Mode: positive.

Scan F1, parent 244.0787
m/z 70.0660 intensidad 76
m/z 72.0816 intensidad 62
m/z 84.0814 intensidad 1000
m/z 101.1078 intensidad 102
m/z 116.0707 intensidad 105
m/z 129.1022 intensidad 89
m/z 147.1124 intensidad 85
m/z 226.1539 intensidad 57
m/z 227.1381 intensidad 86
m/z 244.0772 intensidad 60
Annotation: Ion formula C8H15NNaO6+; adduct and structure open. Another ion of the same compound would help confirm this. (p = 0.94). Retention 110 s.
Peaks:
244.0772 precursor
116.0707 C5H10NO2+
84.0814 C5H10N+
72.0816 C4H10N+
70.0660 C4H8N+

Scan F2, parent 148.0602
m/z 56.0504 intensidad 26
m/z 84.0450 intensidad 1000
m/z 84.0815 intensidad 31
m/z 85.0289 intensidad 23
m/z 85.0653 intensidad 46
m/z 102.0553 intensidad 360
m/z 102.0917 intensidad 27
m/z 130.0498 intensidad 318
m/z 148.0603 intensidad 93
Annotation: [M+H]+ of glutamic acid (C5H9NO4); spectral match. NC(CCC(=O)O)C(=O)O. Belongs to Organic acids and derivatives / Carboxylic acids and derivatives. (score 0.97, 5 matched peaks). Retention 121 s.
Peaks:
148.0603 precursor
130.0498 C5H8NO3+ (H2O lost)
102.0553 C4H8NO2+ (CH2O2 lost)
85.0289 C4H5O2+ (CH5NO2 lost)
84.0450 C4H6NO+ (CH2O2 + H2O lost)
56.0504 C3H6N+ (C2H4O4 lost)

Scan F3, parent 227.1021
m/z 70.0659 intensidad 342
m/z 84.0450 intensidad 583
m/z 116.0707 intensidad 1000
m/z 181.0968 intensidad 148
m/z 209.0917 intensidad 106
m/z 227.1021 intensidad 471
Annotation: [M+H]+ of PyroGlu-Pro (C10H14N2O4); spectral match. O=C1CCC(C(=O)N2CCCC2C(=O)O)N1. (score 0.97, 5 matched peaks). Retention 138 s.
Peaks:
227.1021 precursor
209.0917 C10H13N2O3+ (H2O lost)
181.0968 C9H13N2O2+ (CH2O2 lost)
116.0707 C5H10NO2+
84.0450 C4H6NO+ (*C1CCC(=O)N1)
70.0659 C4H8N+ pyrrolinium (proline/pyrrolidine immonium)

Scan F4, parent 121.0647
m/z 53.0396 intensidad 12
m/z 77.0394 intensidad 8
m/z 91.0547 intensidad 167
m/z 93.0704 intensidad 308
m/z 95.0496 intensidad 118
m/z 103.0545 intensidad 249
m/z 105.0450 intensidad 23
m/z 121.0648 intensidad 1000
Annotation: Ion formula C8H9O+; adduct and structure open. (p = 1.00). Retention 143 s.
Peaks:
121.0648 precursor
103.0545 C8H7+ (H2O lost)
95.0496 C6H7O+ (C2H2 lost)
93.0704 C7H9+ (CO lost)
91.0547 C7H7+ (CH2O lost)

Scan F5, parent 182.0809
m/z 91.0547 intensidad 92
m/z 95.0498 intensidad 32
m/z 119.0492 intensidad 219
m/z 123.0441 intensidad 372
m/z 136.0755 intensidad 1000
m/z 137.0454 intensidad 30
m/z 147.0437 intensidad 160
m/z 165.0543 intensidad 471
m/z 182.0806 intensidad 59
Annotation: C9H11NO3, seen as [M+H]+; assigned to Tyrosine, NC(Cc1ccc(O)cc1)C(=O)O. Likely class: Carboxylic acids and derivatives. (p = 0.91). Retention 154 s.
Peaks:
182.0806 precursor
165.0543 C9H9O3+ (NH3 lost)
147.0437 C9H7O2+ (H2O + NH3 lost)
136.0755 C8H10NO+ tyrosine immonium
123.0441 C7H7O2+ (C2H5NO lost)
119.0492 C8H7O+ (CH5NO2 lost)
91.0547 C7H7+ benzyl/tropylium
Ranked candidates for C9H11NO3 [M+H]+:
Tyrosine, NC(Cc1ccc(O)cc1)C(=O)O, p=0.91
something else, p=0.09

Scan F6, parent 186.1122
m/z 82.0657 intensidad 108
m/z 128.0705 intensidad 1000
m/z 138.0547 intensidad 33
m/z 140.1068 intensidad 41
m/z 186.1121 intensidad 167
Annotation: Ion formula C9H16NO3+; adduct and structure open. Likely class: Carboxylic acids and derivatives. (p = 1.00). Retention 154 s.
Peaks:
186.1121 precursor
140.1068 C8H14NO+ (CH2O2 lost)
128.0705 C6H10NO2+ (C3H6O lost)
82.0657 C5H8N+

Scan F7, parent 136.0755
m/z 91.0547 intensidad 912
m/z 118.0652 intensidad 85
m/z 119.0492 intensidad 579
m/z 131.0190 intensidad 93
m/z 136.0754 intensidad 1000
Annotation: Ion formula C8H10NO+; adduct and structure open. Possibly formed in the source. (p = 1.00). Retention 154 s.
Peaks:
136.0754 precursor
119.0492 C8H7O+ (NH3 lost)
118.0652 C8H8N+ (H2O lost)
91.0547 C7H7+ (CH3NO lost)

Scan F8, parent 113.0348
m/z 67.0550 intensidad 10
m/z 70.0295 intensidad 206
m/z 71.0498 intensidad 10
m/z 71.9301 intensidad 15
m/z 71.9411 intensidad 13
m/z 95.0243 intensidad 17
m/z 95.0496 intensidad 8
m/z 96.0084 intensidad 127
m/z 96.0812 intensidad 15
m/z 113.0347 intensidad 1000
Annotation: Uracil, C4H4N2O2, [M+H]+, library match (level 2). SMILES O=c1cc[nH]c(=O)[nH]1. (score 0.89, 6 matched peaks). Retention 160 s.
Peaks:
113.0347 precursor
96.0084 C4H2NO2+ (NH3 lost)
95.0243 C4H3N2O+ (H2O lost)
70.0295 C3H4NO+ (HNCO lost)

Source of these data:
MS platform: Q Exactive
Study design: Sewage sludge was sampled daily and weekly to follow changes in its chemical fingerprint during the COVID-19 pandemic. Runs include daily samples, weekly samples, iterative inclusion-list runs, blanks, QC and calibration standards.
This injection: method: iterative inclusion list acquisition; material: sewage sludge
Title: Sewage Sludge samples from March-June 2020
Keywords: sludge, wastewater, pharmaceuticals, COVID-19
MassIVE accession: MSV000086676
